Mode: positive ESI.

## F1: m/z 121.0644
121.065(100) C8H9O+ (precursor),93.070(38) C7H9+ loss of CO,103.054(31) C8H7+ loss of H2O,91.054(21) C7H7+ loss of CH2O,95.049(9) C6H7O+ loss of C2H2,84.015(6),53.039(5) C4H5+ loss of C4H4O,93.020(5),105.044(2),75.010(1)
90.015(1),80.931(1),55.018(1),97.008(1)
Assignment: Ion formula C8H9O+; adduct and structure open. Class: Benzene and substituted derivatives. It comes off at 1.9 min.

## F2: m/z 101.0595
101.060(100) C5H9O2+ (precursor),55.055(87) C4H7+ loss of CH2O2,73.065(42) C4H9O+ loss of CO,57.034(37) C3H5O+ loss of C2H4O,59.049(21) C3H7O+ loss of C2H2O,83.049(11) C5H7O+ loss of H2O,60.045(9),83.085(2)
Assignment: Ion formula C5H9O2+; adduct and structure open. May be an in-source fragment. It comes off at 2.2 min.

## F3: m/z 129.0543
57.034(100) C3H5O+ loss of C3H4O2,129.055(72) C6H9O3+ (precursor),73.028(30) C3H5O2+ loss of C3H4O,84.015(16),86.011(16),55.055(14) C4H7+ loss of C2H2O3,112.099(13),84.044(12),83.085(11),93.020(11)
55.018(11) C3H3O+ loss of C3H6O2,83.049(10) C5H7O+ loss of CH2O2,82.065(10),95.017(8)
Assignment: Ion formula C6H9O3+; adduct and structure open. It comes off at 2.2 min.

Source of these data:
Organism: Hylobates lar
MS platform: Q Exactive
Preparation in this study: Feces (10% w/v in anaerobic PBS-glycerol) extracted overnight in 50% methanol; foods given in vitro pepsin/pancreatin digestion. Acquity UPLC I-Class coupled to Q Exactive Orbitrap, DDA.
Extract: 50% methanol
Method: LC-MS/MS, Q Exactive, DDA
Material: feces
Study: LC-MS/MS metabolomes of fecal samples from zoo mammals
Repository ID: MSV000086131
